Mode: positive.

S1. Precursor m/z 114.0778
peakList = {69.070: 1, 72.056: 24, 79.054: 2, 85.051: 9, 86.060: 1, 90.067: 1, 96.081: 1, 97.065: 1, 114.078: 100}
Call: Ion C3H8N5+, likely [M+H]+ of C3H7N5; structure open. Retention 5.6 min.
Chance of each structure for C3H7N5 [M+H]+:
- 1,4-dihydro-1,3,5-triazine-2,6-diamine, NC1=NCN=C(N)N1 (0.20)
- other (0.80)

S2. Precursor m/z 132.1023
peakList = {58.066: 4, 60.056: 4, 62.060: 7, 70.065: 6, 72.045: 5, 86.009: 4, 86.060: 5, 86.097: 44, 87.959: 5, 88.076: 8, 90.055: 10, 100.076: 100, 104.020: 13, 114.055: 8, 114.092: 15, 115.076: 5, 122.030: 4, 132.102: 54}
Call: Ion C6H14NO2+, likely [M+H]+ of C6H13NO2; structure open. Retention 5.6 min.
Annotated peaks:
- 62.060: C2H8NO+ (C4H6O lost)
- 70.065: C4H8N+ (C2H6O2 lost)
- 72.045: C3H6NO+ (C3H8O lost)
- 86.060: C4H8NO+ (C2H6O lost)
- 86.097: C5H12N+ (CH2O2 lost)
- 88.076: C4H10NO+ (C2H4O lost)
- 90.055: C3H8NO2+ (C3H6 lost)
- 100.076: C5H10NO+ (CH4O lost)
- 114.092: C6H12NO+ (H2O lost)
- 115.076: C6H11O2+ (NH3 lost)
- 132.102: C6H14NO2+ (precursor)
Chance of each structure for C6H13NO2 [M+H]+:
- Leucine, CC(C)CC(N)C(=O)O (0.13)
- NAE 4:0, CCCC(=O)NCCO (0.05)
- N-(2-hydroxyethyl)-2-methylpropanamide, CC(C)C(=O)NCCO (0.03)
- other (0.79)

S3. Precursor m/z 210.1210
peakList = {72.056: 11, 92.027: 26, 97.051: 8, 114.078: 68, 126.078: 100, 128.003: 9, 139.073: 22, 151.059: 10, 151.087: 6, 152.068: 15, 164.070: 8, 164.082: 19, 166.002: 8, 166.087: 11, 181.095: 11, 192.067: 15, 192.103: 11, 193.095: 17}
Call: The ion is C6H12N9+. Retention 5.6 min.

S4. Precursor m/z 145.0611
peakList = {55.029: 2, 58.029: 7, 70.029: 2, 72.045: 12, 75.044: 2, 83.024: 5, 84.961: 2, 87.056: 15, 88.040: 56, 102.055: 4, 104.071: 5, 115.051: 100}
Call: Ion C5H9N2O3+, likely [M+H]+ of C5H8N2O3; structure open. Retention 5.6 min.
Annotated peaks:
- 58.029: C2H4NO+ (C3H5NO2 lost)
- 72.045: C3H6NO+ (C2H3NO2 lost)
- 83.024: C3H3N2O+ (C2H6O2 lost)
- 87.056: C3H7N2O+ (C2H2O2 lost)
- 88.040: C3H6NO2+ (C2H3NO lost)
- 102.055: C4H8NO2+ (HNCO lost)
- 115.051: C4H7N2O2+ (CH2O lost)

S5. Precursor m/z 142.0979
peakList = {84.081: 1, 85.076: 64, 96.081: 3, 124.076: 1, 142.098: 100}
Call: The ion is C6H12N3O+. Possibly formed in the source. Retention 5.6 min.
Annotated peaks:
- 85.076: C4H9N2+ (C2H3NO lost)
- 142.098: C6H12N3O+ (precursor)

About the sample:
Instrument: Q Exactive
Preparation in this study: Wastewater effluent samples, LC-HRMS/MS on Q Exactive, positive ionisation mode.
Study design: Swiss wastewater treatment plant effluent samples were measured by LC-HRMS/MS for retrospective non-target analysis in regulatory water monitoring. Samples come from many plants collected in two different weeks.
Method: positive mode LC-MS/MS Q Exactive
Material: wastewater effluent
Study: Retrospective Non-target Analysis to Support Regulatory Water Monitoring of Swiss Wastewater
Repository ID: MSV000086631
